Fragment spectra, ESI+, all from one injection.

{"SpectrumId": 1, "Pepmass": 284.2002, "Charge": "1+", "peak_mz": [130.0651, 144.0805, 145.0871, 172.0755, 173.0835, 174.0880, 184.0758, 185.0799, 186.0915, 187.0982, 198.0914, 199.0982, 200.1067, 212.1071, 284.2014], "intensity": [13, 61, 17, 32, 544, 74, 194, 29, 94, 35, 92, 46, 43, 24, 999], "ann": ["", "C10H10N+", "", "C11H10NO+", "C11H11NO+•", "", "C12H10NO+", "", "C12H12NO+ loss of C7H14", "", "C13H12NO+ loss of C6H14", "", "C13H14NO+ loss of C6H12", "C14H14NO+ loss of C5H12", "precursor"]}
Best formula C19H25NO as [M+H]+; not identified further. Retention time: 705 s.

{"SpectrumId": 2, "Pepmass": 298.2157, "Charge": "1+", "peak_mz": [144.0804, 145.0875, 159.0680, 172.0758, 173.0835, 174.0879, 184.0757, 185.0809, 186.0913, 187.0980, 198.0916, 199.0978, 200.1070, 212.1074, 298.2170], "intensity": [36, 9, 13, 26, 382, 59, 51, 8, 59, 22, 44, 17, 21, 15, 999], "ann": ["C10H10N+", "", "", "C11H10NO+", "C11H11NO+•", "", "C12H10NO+", "", "C12H12NO+", "", "C13H12NO+", "", "C13H14NO+ loss of C7H14", "", "precursor"]}
C20H28NO+; most likely C20H27NO as [M+H]+. No structure assigned. Estimated probability 0.97. Retention time: 705 s.
Chance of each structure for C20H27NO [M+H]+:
2-dec-2-enyl-3-methyl-1H-quinolin-4-one, CCCCCCCC=CCc1[nH]c2ccccc2c(=O)c1C (in silico): 0.08
3-ethyl-2-non-2-enyl-1H-quinolin-4-one, CCCCCCC=CCc1[nH]c2ccccc2c(=O)c1CC: 0.07
1,3-dimethyl-2-[(E)-non-2-enyl]quinolin-4-one, CCCCCCC=CCc1c(C)c(=O)c2ccccc2n1C: 0.04
something else: 0.81

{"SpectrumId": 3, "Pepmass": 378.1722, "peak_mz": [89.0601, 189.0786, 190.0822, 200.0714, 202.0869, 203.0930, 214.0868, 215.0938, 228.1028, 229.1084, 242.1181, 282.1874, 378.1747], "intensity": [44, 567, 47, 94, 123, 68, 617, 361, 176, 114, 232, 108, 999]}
Unknown. Retention time: 695 s.

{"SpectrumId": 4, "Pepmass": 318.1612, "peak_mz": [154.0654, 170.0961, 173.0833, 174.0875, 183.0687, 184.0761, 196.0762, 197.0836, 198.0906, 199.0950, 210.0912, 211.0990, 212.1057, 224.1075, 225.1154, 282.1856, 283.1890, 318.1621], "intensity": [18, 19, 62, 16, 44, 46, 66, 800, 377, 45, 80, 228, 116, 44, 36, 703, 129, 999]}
No annotation. Retention time: 715 s.

{"SpectrumId": 5, "Pepmass": 302.2106, "Charge": "1+", "peak_mz": [118.0652, 130.0653, 144.0812, 158.0602, 172.0757, 173.0837, 174.0882, 176.0711, 184.0756, 186.0917, 187.0976, 189.0788, 198.0925, 200.1068, 212.1065, 228.1385, 300.1964, 302.2121], "intensity": [24, 63, 74, 34, 76, 506, 75, 90, 51, 100, 38, 19, 42, 107, 20, 19, 450, 999], "ann": ["C8H8N+", "C9H8N+", "C10H10N+", "C10H8NO+", "C11H10NO+", "C11H11NO+•", "", "C10H10NO2+", "", "C12H12NO+", "", "", "", "C13H14NO+", "", "C15H18NO+ loss of C4H10O", "", "precursor"]}
C19H27NO2, [M+H]+, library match (level 2). SMILES CCCCCCCCCc1c(C)c(O)c2ccccc2[n+]1[O-] A positional isomer or stereoisomer could give the same spectrum. Retention time: 701 s.

{"SpectrumId": 6, "Pepmass": 298.2153, "Charge": "1+", "peak_mz": [130.0654, 144.0811, 158.0603, 159.0679, 160.0738, 172.0758, 173.0829, 174.0913, 176.0703, 184.0756, 185.0823, 186.0916, 187.0990, 198.0910, 199.0973, 200.1066, 212.1073, 298.2169], "intensity": [25, 27, 27, 406, 73, 186, 122, 26, 21, 65, 24, 57, 19, 93, 33, 23, 38, 999], "ann": ["C9H8N+", "", "C10H8NO+", "C10H9NO+•", "", "C11H10NO+", "C11H11NO+•", "", "", "C12H10NO+", "", "C12H12NO+", "", "C13H12NO+", "", "C13H14NO+ loss of C7H14", "", "precursor"]}
Level 3: C20H27NO | [M+H]+ | CCCCCCCCC=CCc1cc(=O)c2ccccc2[nH]1 or isomer The spectrum does not place double bonds or branches. Retention time: 701 s.

{"SpectrumId": 7, "Pepmass": 314.2108, "Charge": "1+", "peak_mz": [97.0650, 125.0596, 130.0653, 144.0808, 158.0596, 160.0753, 172.0760, 173.0835, 174.0901, 176.0710, 184.0759, 186.0916, 198.0916, 202.0867, 212.1080, 223.1703, 226.1232, 314.2124], "intensity": [37, 156, 43, 58, 32, 32, 128, 135, 50, 41, 62, 45, 104, 29, 49, 64, 30, 999], "ann": ["C6H9O+", "C7H9O2+", "C9H8N+", "C10H10N+", "C10H8NO+", "C10H10NO+", "C11H10NO+", "C11H11NO+•", "C11H12NO+", "C10H10NO2+", "C12H10NO+", "C12H12NO+", "C13H12NO+", "C12H12NO2+", "", "", "C15H16NO+ loss of C5H12O", "precursor"]}
Formula only (level 4): C20H27NO2, [M+H]+. Retention time: 698 s.

{"SpectrumId": 8, "Pepmass": 302.2106, "Charge": "1+", "peak_mz": [130.0649, 144.0808, 158.0601, 172.0757, 173.0835, 174.0878, 176.0707, 184.0757, 186.0913, 187.0984, 189.0787, 198.0913, 200.1073, 201.1107, 212.1080, 228.1391, 300.1966, 302.2120], "intensity": [45, 47, 25, 69, 436, 65, 79, 18, 85, 27, 15, 25, 97, 14, 14, 15, 260, 999], "ann": ["C9H8N+", "C10H10N+", "C10H8NO+", "C11H10NO+", "C11H11NO+•", "", "C10H10NO2+", "", "C12H12NO+", "", "", "", "C13H14NO+", "", "", "", "", "precursor"]}
Level 2: C19H27NO2 | [M+H]+ | CCCCCCCCCc1c(C)c(O)c2ccccc2[n+]1[O-] A positional isomer or stereoisomer could give the same spectrum. Retention time: 691 s.

{"SpectrumId": 9, "Pepmass": 284.2000, "Charge": "1+", "peak_mz": [130.0647, 144.0810, 145.0873, 172.0760, 173.0837, 174.0882, 184.0760, 185.0802, 186.0916, 187.0980, 198.0916, 199.0984, 200.1070, 212.1074, 284.2014], "intensity": [13, 64, 14, 29, 514, 74, 173, 23, 101, 34, 84, 41, 39, 22, 999], "ann": ["", "C10H10N+", "", "C11H10NO+", "C11H11NO+•", "", "C12H10NO+", "", "C12H12NO+ loss of C7H14", "", "C13H12NO+ loss of C6H14", "", "C13H14NO+ loss of C6H12", "C14H14NO+ loss of C5H12", "precursor"]}
Best formula C19H25NO as [M+H]+; not identified further. Retention time: 703 s.

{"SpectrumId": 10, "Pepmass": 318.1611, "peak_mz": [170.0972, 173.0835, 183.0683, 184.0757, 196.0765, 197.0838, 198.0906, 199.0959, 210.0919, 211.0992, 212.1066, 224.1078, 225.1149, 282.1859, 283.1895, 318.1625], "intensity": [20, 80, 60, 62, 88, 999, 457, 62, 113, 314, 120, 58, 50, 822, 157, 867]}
Unknown. Retention time: 713 s.

{"SpectrumId": 11, "Pepmass": 298.2158, "Charge": "1+", "peak_mz": [130.0652, 144.0809, 158.0604, 159.0677, 160.0728, 172.0756, 173.0837, 174.0888, 184.0760, 185.0819, 186.0914, 187.0984, 198.0922, 199.0987, 200.1072, 212.1079, 226.1230, 298.2172], "intensity": [12, 37, 13, 148, 28, 71, 330, 44, 49, 17, 63, 21, 56, 26, 21, 19, 9, 999], "ann": ["", "C10H10N+", "C10H8NO+", "C10H9NO+•", "", "C11H10NO+", "C11H11NO+•", "", "C12H10NO+", "", "C12H12NO+", "", "", "", "C13H14NO+ loss of C7H14", "", "", "precursor"]}
C20H28NO+; most likely C20H27NO as [M+H]+. No structure assigned. Class: Quinolines and derivatives. Estimated probability 0.95. Retention time: 704 s.
Chance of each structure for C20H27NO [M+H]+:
2-dec-2-enyl-3-methyl-1H-quinolin-4-one, CCCCCCCC=CCc1[nH]c2ccccc2c(=O)c1C (in silico): 0.08
3-ethyl-2-non-2-enyl-1H-quinolin-4-one, CCCCCCC=CCc1[nH]c2ccccc2c(=O)c1CC: 0.07
1,3-dimethyl-2-[(E)-non-2-enyl]quinolin-4-one, CCCCCCC=CCc1c(C)c(=O)c2ccccc2n1C: 0.04
something else: 0.81

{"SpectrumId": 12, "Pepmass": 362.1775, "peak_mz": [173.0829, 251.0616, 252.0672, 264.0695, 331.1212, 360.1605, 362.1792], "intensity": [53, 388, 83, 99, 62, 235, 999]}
Unassigned. Retention time: 715 s.

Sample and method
Organism or sample type: Burkholderia thailandensis
Instrument: impact II
Study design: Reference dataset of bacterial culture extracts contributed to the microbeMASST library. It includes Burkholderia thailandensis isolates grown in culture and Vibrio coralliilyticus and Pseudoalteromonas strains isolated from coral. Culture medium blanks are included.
Material: bacterial culture extract
Extract: ethyl acetate (100%)
Keywords: microbeMAAST, Burkholderia, Virbrio
